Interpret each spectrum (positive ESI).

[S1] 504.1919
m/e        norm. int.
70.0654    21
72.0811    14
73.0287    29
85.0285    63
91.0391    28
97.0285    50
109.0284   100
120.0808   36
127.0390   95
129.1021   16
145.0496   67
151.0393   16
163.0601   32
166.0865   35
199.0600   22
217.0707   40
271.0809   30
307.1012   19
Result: Assigned ions: 217.0707 C9H13O6+, 145.0496 C6H9O4+, 127.0390 C6H7O3+, 109.0284 C6H5O2+, 97.0285 C5H5O2+, 85.0285 C4H5O2+. The ion is C18H34NO15+. RT 0.5 min.

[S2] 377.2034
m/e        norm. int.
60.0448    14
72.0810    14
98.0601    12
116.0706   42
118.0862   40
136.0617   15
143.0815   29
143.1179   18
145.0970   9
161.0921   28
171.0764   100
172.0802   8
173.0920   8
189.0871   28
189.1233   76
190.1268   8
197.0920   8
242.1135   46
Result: Assigned ions: 242.1135 C10H16N3O4+, 189.1233 C8H17N2O3+, 171.0764 C7H11N2O3+, 143.0815 C6H11N2O2+, 118.0862 C5H12NO2+, 116.0706 C5H10NO2+. Ion C15H29N4O7+, likely [M+H]+ of C15H28N4O7; structure open. RT 0.5 min.
Ranked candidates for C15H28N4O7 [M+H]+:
20% CC(NC(=O)C(NC(=O)C(N)CO)C(C)O)C(=O)NC(C(=O)O)C(C)C (in silico)
80% not listed

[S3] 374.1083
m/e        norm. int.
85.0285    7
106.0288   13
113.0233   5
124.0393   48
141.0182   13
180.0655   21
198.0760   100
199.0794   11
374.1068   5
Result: Ion C15H20NO10+, likely [M+H]+ of C15H19NO10; structure open. Likely class: Organooxygen compounds. RT 0.5 min.
Ranked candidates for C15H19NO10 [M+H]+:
15% O=C(OCC(O)COC1OC(C(=O)O)C(O)C(O)C1O)c1cccnc1 (in silico)
6% O=C(OCC(CO)OC1OC(C(=O)O)C(O)C(O)C1O)c1cccnc1 (in silico)
79% not listed

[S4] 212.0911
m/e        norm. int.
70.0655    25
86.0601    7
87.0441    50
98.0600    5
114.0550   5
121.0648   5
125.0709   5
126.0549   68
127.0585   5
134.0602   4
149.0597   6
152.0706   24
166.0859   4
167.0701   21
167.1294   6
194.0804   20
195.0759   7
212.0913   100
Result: Ion C10H14NO4+, likely [M+H]+ of C10H13NO4; structure open. RT 0.5 min.

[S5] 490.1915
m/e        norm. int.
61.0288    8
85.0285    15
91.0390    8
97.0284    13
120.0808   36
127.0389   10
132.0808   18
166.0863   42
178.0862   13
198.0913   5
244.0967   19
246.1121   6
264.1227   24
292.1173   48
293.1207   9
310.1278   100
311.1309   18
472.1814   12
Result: Peaks explained: 310.1278 C15H20NO6+, 292.1173 C15H18NO5+, 166.0863 C9H12NO2+, 120.0808 C8H10N+. Ion C21H32NO12+, likely [M+H]+ of C21H31NO12; structure open. Likely class: Carboxylic acids and derivatives. RT 0.5 min.
Ranked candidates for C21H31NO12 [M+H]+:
24% O=C(O)C(Cc1ccccc1)NCC1(O)OCC(O)C(OC2OC(CO)C(O)C(O)C2O)C1O
6% O=C(O)C(Cc1ccccc1)NCC1(O)OC(CO)C(OC2OC(CO)C(O)C(O)C2O)C1O (in silico)
70% not listed

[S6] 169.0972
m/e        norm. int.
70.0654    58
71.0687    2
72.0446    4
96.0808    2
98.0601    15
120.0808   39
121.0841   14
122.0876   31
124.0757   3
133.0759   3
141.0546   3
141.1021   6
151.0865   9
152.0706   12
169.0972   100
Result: Ion C8H13N2O2+, likely [M+H]+ of C8H12N2O2; structure open. Likely class: Carboxylic acids and derivatives. RT 0.5 min.
Ranked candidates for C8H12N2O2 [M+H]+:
48% Cyclo(-Ala-Pro), CC1N=C(O)C2CCCN2C1=O
52% not listed

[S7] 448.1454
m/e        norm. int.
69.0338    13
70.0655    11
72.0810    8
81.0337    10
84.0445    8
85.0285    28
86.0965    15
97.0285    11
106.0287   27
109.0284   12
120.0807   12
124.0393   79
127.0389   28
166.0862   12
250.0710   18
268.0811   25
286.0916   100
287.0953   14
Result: Main product ions: 286.0916 C12H16NO7+, 127.0389 C6H7O3+, 124.0393 C6H6NO2+. Ion C18H26NO12+, likely [M+H]+ of C18H25NO12; structure open. RT 0.6 min.
Ranked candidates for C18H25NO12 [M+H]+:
16% O=C(OCC1OC(OC2(CO)OC(CO)C(O)C2O)C(O)C(O)C1O)c1cccnc1 (in silico)
5% O=C(OCC1OC(OC2OC(CO)C(O)C(O)C2O)C(O)C(O)C1O)c1cccnc1 (in silico)
79% not listed

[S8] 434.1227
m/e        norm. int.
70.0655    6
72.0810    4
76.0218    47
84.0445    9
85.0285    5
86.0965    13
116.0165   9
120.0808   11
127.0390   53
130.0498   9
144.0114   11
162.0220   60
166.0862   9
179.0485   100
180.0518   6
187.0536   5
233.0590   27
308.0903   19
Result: Fragments: 308.0903 C10H18N3O6S+, 162.0220 C5H8NO3S+, 144.0114 C5H6NO2S+, 127.0390 C6H7O3+, 86.0965 C5H12N+, 76.0218 C2H6NS+. Ion C16H24N3O9S+, likely [M+H]+ of C16H23N3O9S; structure open. Likely class: Carboxylic acids and derivatives. RT 0.6 min.

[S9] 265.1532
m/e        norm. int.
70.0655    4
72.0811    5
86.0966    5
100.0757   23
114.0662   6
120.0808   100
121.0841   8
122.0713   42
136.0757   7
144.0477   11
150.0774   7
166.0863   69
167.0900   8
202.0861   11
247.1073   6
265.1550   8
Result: Fragment formulas: 166.0863 C9H12NO2+, 120.0808 C8H10N+, 100.0757 C5H10NO+. Ion C14H21N2O3+, likely [M+H]+ of C14H20N2O3; structure open. Likely class: Carboxylic acids and derivatives. RT 0.6 min.
Ranked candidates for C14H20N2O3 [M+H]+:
6% 2-[(4-amino-2-methylbutanoyl)amino]-3-phenylpropanoic acid, CC(CCN)C(=O)NC(Cc1ccccc1)C(=O)O
5% 2-(5-aminopentanoylamino)-3-phenylpropanoic acid, NCCCCC(=O)NC(Cc1ccccc1)C(=O)O
89% not listed

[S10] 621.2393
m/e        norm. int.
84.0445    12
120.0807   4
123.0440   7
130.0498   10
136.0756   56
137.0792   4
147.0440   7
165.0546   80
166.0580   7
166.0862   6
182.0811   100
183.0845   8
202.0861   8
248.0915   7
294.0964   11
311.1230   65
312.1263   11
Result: Peaks explained: 182.0811 C9H12NO3+, 165.0546 C9H9O3+. The ion is C28H37N4O12+. Likely class: Carboxylic acids and derivatives. RT 0.6 min.

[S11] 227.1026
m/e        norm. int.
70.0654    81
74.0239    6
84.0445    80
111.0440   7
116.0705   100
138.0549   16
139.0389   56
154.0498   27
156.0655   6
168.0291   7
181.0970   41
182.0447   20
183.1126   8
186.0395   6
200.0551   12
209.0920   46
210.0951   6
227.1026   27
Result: The ion is C10H15N2O4+. Likely class: Carboxylic acids and derivatives. RT 0.6 min.

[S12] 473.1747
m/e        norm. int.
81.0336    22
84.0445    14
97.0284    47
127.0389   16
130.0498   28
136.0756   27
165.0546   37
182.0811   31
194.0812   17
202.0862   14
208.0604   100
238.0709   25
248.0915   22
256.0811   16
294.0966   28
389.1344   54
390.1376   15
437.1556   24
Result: Main product ions: 389.1344 C19H21N2O7+, 208.0604 C10H10NO4+. Ion C20H29N2O11+, likely [M+H]+ of C20H28N2O11; structure open. Likely class: Carboxylic acids and derivatives. RT 0.6 min.
Ranked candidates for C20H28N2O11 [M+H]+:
12% O=C(CCC(NCC(=O)C(O)C(O)C(O)CO)C(=O)O)NC(Cc1ccc(O)cc1)C(=O)O (in silico)
88% not listed

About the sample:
Species: Mus musculus
Mass spectrometer: Q Exactive
Study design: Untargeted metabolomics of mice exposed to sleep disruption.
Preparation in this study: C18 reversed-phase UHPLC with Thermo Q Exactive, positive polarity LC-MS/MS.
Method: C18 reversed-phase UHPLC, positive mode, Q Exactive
Treatment: sleep disruption (group not specified)
Strain: C57BL/6N
Dataset: ONR MouseStudy
